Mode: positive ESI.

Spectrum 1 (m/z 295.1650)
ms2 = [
    (95.062, 3),
    (101.061, 4),
    (119.049, 4, "C8H7O+"),
    (121.077, 4),
    (132.068, 2),
    (133.076, 19, "C8H9N2+"),
    (135.090, 2),
    (136.075, 12, "C8H10NO+"),
    (177.102, 7, "C10H13N2O+"),
    (195.112, 73, "C10H15N2O2+"),
    (196.115, 8),
    (197.127, 2),
    (209.128, 2),
    (277.152, 2),
    (295.164, 100, "C15H23N2O4+ (precursor)")
]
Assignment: Composition C15H23N2O4+; not identified further. Retention time: 2.1 min.

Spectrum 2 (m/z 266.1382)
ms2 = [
    (91.060, 4),
    (96.045, 5),
    (98.102, 5),
    (103.055, 22, "C8H7+"),
    (120.081, 100, "C8H10N+"),
    (121.085, 12),
    (129.105, 4),
    (130.065, 6, "C9H8N+"),
    (134.059, 5),
    (134.099, 5),
    (143.052, 4),
    (147.090, 7),
    (148.075, 25, "C9H10NO+"),
    (152.073, 11),
    (161.060, 7, "C10H9O2+"),
    (163.094, 7),
    (166.085, 11),
    (167.080, 6),
    (168.043, 7, "C11H6NO+ loss of C3H14O3"),
    (177.070, 4, "C14H9+ loss of H11NO4"),
    (177.096, 4),
    (178.089, 6),
    (179.080, 4),
    (180.102, 51, "C10H14NO2+ loss of C4H6O2"),
    (181.104, 14),
    (190.096, 5),
    (194.078, 4),
    (194.115, 4),
    (203.110, 5),
    (218.119, 5),
    (219.073, 5),
    (220.131, 8),
    (221.131, 10),
    (248.129, 6, "C14H18NO3+ loss of H2O"),
    (264.158, 10),
    (266.137, 22, "C14H20NO4+ (precursor)")
]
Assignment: Composition C14H20NO4+; not identified further. Likely class: Carboxylic acids and derivatives. Retention time: 1.5 min.

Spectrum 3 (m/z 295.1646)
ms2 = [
    (91.056, 3),
    (95.062, 6),
    (97.077, 3),
    (101.061, 7),
    (118.066, 2),
    (119.049, 4, "C8H7O+"),
    (121.074, 3),
    (132.069, 3),
    (133.077, 21, "C8H9N2+"),
    (134.079, 4),
    (135.095, 3),
    (136.076, 29, "C8H10NO+"),
    (137.079, 4),
    (149.107, 3),
    (152.999, 2),
    (177.102, 9, "C10H13N2O+"),
    (178.101, 2),
    (195.112, 86, "C10H15N2O2+"),
    (196.114, 7),
    (197.125, 4),
    (249.160, 2),
    (295.164, 100, "C15H23N2O4+ (precursor)")
]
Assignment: Composition C15H23N2O4+; not identified further. Retention time: 2.0 min.

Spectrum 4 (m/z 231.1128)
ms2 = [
    (115.055, 3),
    (118.066, 6, "C8H8N+"),
    (130.065, 16, "C9H8N+ indolylmethyl (quinolinium)"),
    (141.069, 2),
    (142.066, 4, "C10H8N+ loss of C3H7NO2"),
    (143.073, 58, "C10H9N+•"),
    (144.079, 11),
    (146.060, 10, "C9H8NO+ loss of C4H7NO"),
    (154.065, 15, "C11H8N+ loss of C2H7NO2"),
    (155.071, 4),
    (156.081, 11, "C11H10N+ loss of C2H5NO2"),
    (157.088, 13, "C11H11N+•"),
    (158.096, 100, "C11H12N+ loss of C2H3NO2"),
    (159.099, 9),
    (167.072, 6),
    (168.081, 32, "C12H10N+ loss of CH5NO2"),
    (169.085, 6),
    (170.095, 3),
    (172.076, 4),
    (183.091, 2),
    (188.070, 5, "C11H10NO2+ loss of C2H5N"),
    (196.075, 3, "C13H10NO+ loss of H2O + NH3"),
    (214.086, 4, "C13H12NO2+ loss of NH3")
]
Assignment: [M+H]+, C13H14N2O2, CC1NC(C(=O)O)Cc2c1[nH]c1ccccc21, Tetrahydroharman-3-carboxylic acid [level 2]. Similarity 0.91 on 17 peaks. Retention time: 2.5 min.

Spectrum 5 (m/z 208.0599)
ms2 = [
    (93.057, 4),
    (107.047, 2),
    (109.078, 2),
    (116.050, 24, "C8H6N+ loss of C2H4O4"),
    (117.055, 4),
    (120.069, 2),
    (133.075, 2),
    (134.060, 19, "C8H8NO+ loss of C2H2O3"),
    (144.044, 48, "C9H6NO+ loss of CH2O2 + H2O"),
    (145.049, 4),
    (147.092, 4),
    (148.039, 9, "C8H6NO2+ loss of C2H4O2"),
    (148.100, 2),
    (149.110, 3),
    (162.055, 100, "C9H8NO2+ loss of CH2O2"),
    (163.058, 12),
    (163.122, 7)
]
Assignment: C10H10NO4+; most likely C10H9NO4 as [M+H]+. No structure assigned. Likely class: Indoles and derivatives. Retention time: 1.7 min.
Ranked candidates for C10H9NO4 [M+H]+: 2-(7-hydroxy-2-oxo-1,3-dihydroindol-3-yl)acetic acid, O=C(O)CC1C(=O)Nc2c(O)cccc21: 14%; 2-(6-hydroxy-2-oxo-1,3-dihydroindol-3-yl)acetic acid, O=C(O)CC1C(=O)Nc2cc(O)ccc21: 5%; 2-(5-hydroxy-2-oxo-1,3-dihydroindol-3-yl)acetic acid, O=C(O)CC1C(=O)Nc2ccc(O)cc21 (in silico): 3%; something else: 78%

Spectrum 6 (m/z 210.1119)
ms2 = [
    (106.065, 21, "C7H8N+"),
    (107.050, 11, "C7H7O+"),
    (107.066, 9),
    (110.073, 16),
    (115.054, 15, "C9H7+ loss of C2H9NO3"),
    (116.050, 56, "C8H6N+ loss of C3H10O3"),
    (120.083, 14),
    (121.075, 8),
    (122.099, 14),
    (123.079, 9),
    (125.072, 9),
    (132.994, 9),
    (133.070, 9),
    (138.030, 9),
    (138.064, 8),
    (142.032, 8),
    (144.046, 29),
    (144.075, 9),
    (145.047, 14),
    (146.097, 8),
    (148.092, 13),
    (150.093, 9),
    (152.091, 13),
    (158.057, 8),
    (162.054, 100, "C9H8NO2+ loss of C2H8O"),
    (163.056, 13),
    (163.122, 16),
    (164.132, 8),
    (165.053, 8),
    (165.103, 10),
    (167.122, 15),
    (176.067, 11),
    (181.040, 9),
    (185.093, 9),
    (193.093, 13),
    (204.062, 9)
]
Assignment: Composition C11H16NO3+; not identified further. Retention time: 2.2 min.

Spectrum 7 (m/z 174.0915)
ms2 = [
    (44.973, 2),
    (90.948, 2),
    (92.048, 3),
    (93.057, 3),
    (94.064, 3, "C6H8N+ loss of C5H4O"),
    (97.070, 2),
    (99.903, 2),
    (100.081, 2),
    (105.071, 2),
    (106.065, 2),
    (107.073, 10, "C7H9N+•"),
    (110.097, 2),
    (113.014, 2),
    (115.055, 3, "C9H7+ loss of C2H5NO"),
    (116.049, 4, "C8H6N+ loss of C3H6O"),
    (116.066, 2),
    (118.073, 2),
    (119.077, 2),
    (120.083, 2),
    (128.051, 2),
    (129.055, 3),
    (130.066, 10, "C9H8N+ loss of C2H4O"),
    (131.073, 9, "C9H9N+•"),
    (132.081, 8, "C9H10N+ loss of C2H2O"),
    (133.056, 3),
    (140.108, 2),
    (144.080, 46, "C10H10N+ loss of CH2O"),
    (145.085, 7),
    (146.097, 6),
    (147.101, 2),
    (151.094, 2),
    (157.077, 2),
    (158.061, 3, "C10H8NO+ loss of CH4"),
    (159.069, 2),
    (172.075, 3),
    (174.092, 100, "C11H12NO+ (precursor)")
]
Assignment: Composition C11H12NO+; not identified further. Retention time: 0.7 min.
Ranked candidates: C[n+]1cccc(Cc2ccco2)c1 as [M]+ (in silico): 6%; 5-(furan-2-ylmethyl)-2-methylpyridine, Cc1ccc(Cc2ccco2)cn1 as [M+H]+: 4%; something else: 90%

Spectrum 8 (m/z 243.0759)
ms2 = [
    (105.068, 2),
    (131.049, 2),
    (132.077, 2),
    (134.095, 2),
    (142.065, 3),
    (152.050, 3),
    (155.062, 2),
    (157.052, 2),
    (163.061, 2),
    (168.068, 3),
    (169.074, 4),
    (170.060, 24, "C11H8NO+ loss of C2H3NO2"),
    (171.059, 3),
    (179.059, 4),
    (180.063, 4),
    (186.092, 6),
    (196.064, 2),
    (197.071, 100, "C12H9N2O+ loss of CH2O2"),
    (198.075, 9),
    (214.085, 17),
    (215.081, 59, "C12H11N2O2+ loss of CO"),
    (216.084, 4),
    (217.088, 2),
    (225.066, 4, "C13H9N2O2+ loss of H2O"),
    (229.109, 13),
    (243.075, 4, "C13H11N2O3+ (precursor)")
]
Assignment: C13H11N2O3+; most likely C13H10N2O3 as [M+H]+. No structure assigned. Retention time: 1.5 min.
Ranked candidates for C13H10N2O3 [M+H]+: Cc1nc(C(=O)O)cc2c1[nH]c1ccc(O)cc12 (in silico): 8%; 5-(6-hydroxy-1H-indol-3-yl)-1H-pyrrole-2-carboxylic acid, O=C(O)c1ccc(-c2c[nH]c3cc(O)ccc23)[nH]1: 4%; Cc1nc(C(=O)O)cc2c1[nH]c1cc(O)ccc12 (in silico): 3%; 5-(4-hydroxy-1H-indol-3-yl)-1H-pyrrole-2-carboxylic acid, O=C(O)c1ccc(-c2c[nH]c3cccc(O)c23)[nH]1: 3%; something else: 82%

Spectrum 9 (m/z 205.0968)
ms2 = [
    (91.056, 7),
    (103.056, 5),
    (105.071, 2),
    (115.055, 26),
    (116.057, 6),
    (117.058, 26, "C8H7N+•"),
    (118.066, 100, "C8H8N+ loss of C3H5NO2"),
    (119.068, 8),
    (122.058, 3),
    (126.051, 2),
    (127.056, 3),
    (128.057, 2),
    (130.065, 25, "C9H8N+ indolylmethyl (quinolinium)"),
    (131.069, 7),
    (132.044, 4),
    (132.081, 26, "C9H10N+ loss of C2H3NO2"),
    (133.052, 2),
    (133.083, 5),
    (134.097, 3),
    (140.050, 4),
    (142.065, 28, "C10H8N+ loss of CH5NO2"),
    (143.073, 55, "C10H9N+•"),
    (144.043, 10),
    (144.081, 47, "C10H10N+ loss of CH3NO2"),
    (145.082, 8),
    (146.060, 99, "C9H8NO+ loss of C2H5NO"),
    (147.064, 13),
    (159.092, 17, "C10H11N2+ tryptophan immonium"),
    (160.078, 6),
    (161.082, 2),
    (162.055, 9),
    (170.060, 28, "C11H8NO+ loss of H2O + NH3"),
    (177.067, 2),
    (188.071, 18, "C11H10NO2+ loss of NH3"),
    (189.070, 3),
    (190.078, 2)
]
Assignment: Putatively Tryptophan (C11H12N2O2, [M+H]+): NC(Cc1c[nH]c2ccccc12)C(=O)O. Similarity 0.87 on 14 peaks. Retention time: 0.9 min.

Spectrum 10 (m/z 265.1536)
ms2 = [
    (91.055, 3),
    (96.045, 2),
    (103.055, 22, "C8H7+"),
    (104.059, 4),
    (106.065, 2),
    (107.049, 2),
    (107.077, 3),
    (108.046, 2),
    (110.070, 4),
    (120.081, 100, "C8H10N+"),
    (121.084, 11),
    (135.093, 2),
    (148.075, 14, "C9H10NO+"),
    (150.054, 3),
    (158.060, 2),
    (161.059, 2),
    (162.059, 3),
    (163.085, 2),
    (165.104, 2),
    (166.085, 3),
    (172.074, 2),
    (177.055, 3),
    (180.102, 24, "C10H14NO2+ loss of C4H7NO"),
    (181.105, 3),
    (204.065, 3),
    (205.096, 2),
    (207.111, 2),
    (221.127, 5),
    (222.125, 2),
    (228.076, 2),
    (245.127, 2),
    (263.138, 2),
    (265.154, 6, "C14H21N2O3+ (precursor)")
]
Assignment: C14H21N2O3+; most likely C14H20N2O3 as [M+H]+. No structure assigned. Retention time: 1.6 min.

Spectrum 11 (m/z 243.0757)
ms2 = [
    (105.072, 3),
    (115.053, 2),
    (136.099, 2),
    (142.064, 5, "C10H8N+"),
    (143.065, 4),
    (150.091, 3),
    (169.075, 11),
    (170.059, 18, "C11H8NO+ loss of C2H3NO2"),
    (171.062, 3),
    (179.060, 5, "C12H7N2+ loss of CH2O2 + H2O"),
    (180.062, 3),
    (196.063, 2),
    (197.070, 100, "C12H9N2O+ loss of CH2O2"),
    (198.073, 7),
    (215.081, 47, "C12H11N2O2+ loss of CO"),
    (216.083, 7),
    (225.063, 5)
]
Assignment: C13H11N2O3+; most likely C13H10N2O3 as [M+H]+. No structure assigned. Retention time: 2.1 min.
Ranked candidates for C13H10N2O3 [M+H]+: Cc1nc(C(=O)O)cc2c1[nH]c1ccc(O)cc12 (in silico): 8%; 5-(6-hydroxy-1H-indol-3-yl)-1H-pyrrole-2-carboxylic acid, O=C(O)c1ccc(-c2c[nH]c3cc(O)ccc23)[nH]1: 4%; Cc1nc(C(=O)O)cc2c1[nH]c1cc(O)ccc12 (in silico): 3%; 5-(4-hydroxy-1H-indol-3-yl)-1H-pyrrole-2-carboxylic acid, O=C(O)c1ccc(-c2c[nH]c3cccc(O)c23)[nH]1: 3%; something else: 82%

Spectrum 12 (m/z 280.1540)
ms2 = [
    (101.060, 4),
    (120.080, 10, "C8H10N+"),
    (121.086, 3),
    (146.092, 3),
    (148.076, 37, "C9H10NO+"),
    (149.078, 5),
    (180.102, 100, "C10H14NO2+"),
    (181.104, 13),
    (280.154, 48, "C15H22NO4+ (precursor)")
]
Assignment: Composition C15H22NO4+; not identified further. Retention time: 2.5 min.

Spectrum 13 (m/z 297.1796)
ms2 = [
    (91.053, 3),
    (96.045, 3, "C5H6NO+"),
    (97.076, 17, "C5H9N2+"),
    (101.061, 7),
    (116.069, 4),
    (121.081, 3),
    (123.090, 3),
    (133.076, 4, "C8H9N2+"),
    (135.091, 3, "C8H11N2+"),
    (136.076, 9, "C8H10NO+"),
    (147.052, 3),
    (149.112, 3),
    (151.123, 4, "C9H15N2+"),
    (160.094, 3),
    (165.054, 4, "C9H9O3+"),
    (165.139, 5, "C10H17N2+"),
    (167.051, 4),
    (177.105, 3),
    (180.101, 5, "C10H14NO2+"),
    (182.080, 3),
    (187.074, 3),
    (194.120, 3),
    (195.113, 24, "C10H15N2O2+"),
    (195.143, 3),
    (196.113, 4, "C14H14N+"),
    (197.128, 37, "C10H17N2O2+"),
    (198.128, 6, "C14H16N+ loss of CH9NO4"),
    (199.085, 4),
    (203.120, 3),
    (205.168, 4),
    (207.115, 4),
    (234.147, 3),
    (251.173, 3),
    (279.169, 6, "C15H23N2O3+ loss of H2O"),
    (295.165, 25),
    (297.179, 100, "C15H25N2O4+ (precursor)")
]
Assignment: Best ion formula, uncertain: C15H25N2O4+. Retention time: 2.3 min.

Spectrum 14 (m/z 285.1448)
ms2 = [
    (138.055, 10, "C7H8NO2+"),
    (149.072, 5),
    (151.087, 6),
    (161.070, 4),
    (164.072, 2),
    (166.050, 4),
    (168.068, 2),
    (171.090, 3),
    (175.085, 2),
    (177.102, 3),
    (179.082, 7, "C9H11N2O2+"),
    (193.060, 2),
    (193.097, 7),
    (195.076, 9),
    (195.113, 7, "C10H15N2O2+ loss of C3H6O3"),
    (197.093, 100, "C9H13N2O3+ loss of C4H8O2"),
    (198.095, 9),
    (205.060, 3),
    (211.108, 3),
    (223.070, 4),
    (224.115, 8),
    (225.123, 5),
    (226.131, 23, "C11H18N2O3+•"),
    (227.134, 3),
    (239.102, 7, "C11H15N2O4+ loss of C2H6O"),
    (239.139, 2),
    (241.082, 65, "C10H13N2O5+ loss of C3H8"),
    (242.084, 6),
    (270.120, 19, "C12H18N2O5+•"),
    (271.124, 2),
    (285.144, 44, "C13H21N2O5+ (precursor)")
]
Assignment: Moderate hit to Palythene, CC=CNC1=C(OC)C(=NCC(=O)O)CC(O)(CO)C1; C13H20N2O5 as [M+H]+. The formula is firmer than the structure. Alternative with the same formula: CCC=NC1=C(OC)C(=NCC(=O)O)CC(O)(CO)C1. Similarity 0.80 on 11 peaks. Retention time: 0.4 min.

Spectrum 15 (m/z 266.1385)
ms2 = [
    (91.058, 4),
    (96.046, 5),
    (103.054, 15, "C8H7+"),
    (107.074, 3),
    (118.065, 4),
    (120.045, 3),
    (120.081, 100, "C8H10N+"),
    (121.085, 14),
    (136.107, 5),
    (137.058, 4),
    (138.090, 4),
    (147.091, 5),
    (148.075, 28, "C9H10NO+"),
    (150.057, 5),
    (152.069, 3),
    (153.102, 3),
    (160.075, 5),
    (163.100, 4),
    (164.071, 5, "C9H10NO2+"),
    (165.083, 5),
    (166.087, 11, "C9H12NO2+"),
    (167.084, 5),
    (174.095, 3),
    (177.103, 5),
    (180.101, 49, "C10H14NO2+ loss of C4H6O2"),
    (181.102, 5),
    (182.084, 4),
    (195.115, 4),
    (203.101, 5),
    (204.069, 4),
    (219.150, 4),
    (220.131, 7),
    (221.057, 4),
    (221.129, 9),
    (264.159, 9),
    (266.138, 18, "C14H20NO4+ (precursor)")
]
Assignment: Composition C14H20NO4+; not identified further. Retention time: 1.5 min.

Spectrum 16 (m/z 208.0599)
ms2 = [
    (106.065, 3),
    (116.050, 27),
    (117.054, 3),
    (134.060, 20, "C8H8NO+ loss of C2H2O3"),
    (135.064, 3),
    (144.045, 41, "C9H6NO+ loss of CH2O2 + H2O"),
    (145.048, 4),
    (147.092, 3),
    (148.039, 9, "C8H6NO2+ loss of C2H4O2"),
    (162.055, 100, "C9H8NO2+ loss of CH2O2"),
    (163.058, 12),
    (163.122, 3)
]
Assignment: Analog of 2-oxo-1,2,3,4-tetrahydroquinoline-4-carboxylic acid (O=C1CC(C(=O)O)c2ccccc2N1); mass difference +15.9949, +O. Ion C10H10NO4+, neutral C10H9NO4. The scaffold is a hypothesis. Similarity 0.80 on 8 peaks. Retention time: 1.7 min.

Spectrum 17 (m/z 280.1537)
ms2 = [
    (101.061, 3),
    (105.069, 3),
    (115.055, 2),
    (120.082, 7),
    (122.061, 3),
    (129.103, 3),
    (130.065, 3),
    (136.076, 4),
    (146.092, 3),
    (147.092, 3),
    (148.076, 30, "C9H10NO+"),
    (149.077, 8),
    (150.055, 3),
    (160.075, 2),
    (161.105, 4),
    (165.101, 2),
    (166.088, 3),
    (174.088, 3),
    (180.101, 100, "C10H14NO2+"),
    (181.102, 11),
    (182.109, 3),
    (189.097, 3),
    (203.096, 3),
    (209.130, 2),
    (219.083, 3),
    (219.116, 3),
    (221.124, 2),
    (222.113, 3),
    (235.145, 4),
    (236.143, 2),
    (261.106, 2),
    (261.152, 2),
    (262.116, 2),
    (264.121, 2),
    (265.120, 2),
    (280.153, 39, "C15H22NO4+ (precursor)")
]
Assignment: Composition C15H22NO4+; not identified further. Retention time: 2.5 min.

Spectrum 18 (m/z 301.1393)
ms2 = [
    (96.045, 5, "C5H6NO+"),
    (110.070, 7),
    (116.069, 5),
    (148.076, 6, "C9H10NO+"),
    (150.092, 5, "C9H12NO+"),
    (152.070, 6, "C8H10NO2+"),
    (154.049, 16, "C7H8NO3+"),
    (162.057, 6),
    (164.071, 6, "C9H10NO2+"),
    (165.063, 5),
    (167.083, 4),
    (168.067, 8),
    (173.038, 6),
    (178.084, 5),
    (185.090, 7),
    (187.084, 5),
    (191.079, 9),
    (193.096, 28),
    (194.099, 6),
    (209.055, 5),
    (211.108, 6, "C10H15N2O3+ loss of C3H6O3"),
    (213.088, 100, "C9H13N2O4+ loss of C4H8O2"),
    (214.090, 7),
    (219.112, 4, "C12H15N2O2+ loss of CH6O4"),
    (226.109, 5),
    (229.085, 6),
    (237.086, 12, "C11H13N2O4+ loss of C2H8O2"),
    (242.125, 27, "C11H18N2O4+•"),
    (243.128, 6),
    (253.121, 4),
    (257.076, 18, "C10H13N2O6+ loss of C3H8"),
    (258.078, 5),
    (265.121, 5),
    (286.115, 16, "C12H18N2O6+•"),
    (299.159, 5),
    (301.138, 63, "C13H21N2O6+ (precursor)")
]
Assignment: C13H21N2O6+; most likely C13H20N2O6 as [M+H]+. No structure assigned. Likely class: Carboxylic acids and derivatives. Retention time: 0.5 min.

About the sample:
Organism: Homo sapiens
MS platform: maXis
Preparation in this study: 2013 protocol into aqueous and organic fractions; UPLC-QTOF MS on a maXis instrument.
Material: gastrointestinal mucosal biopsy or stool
Method: aqueous extract, maXis
Project: Human dataset
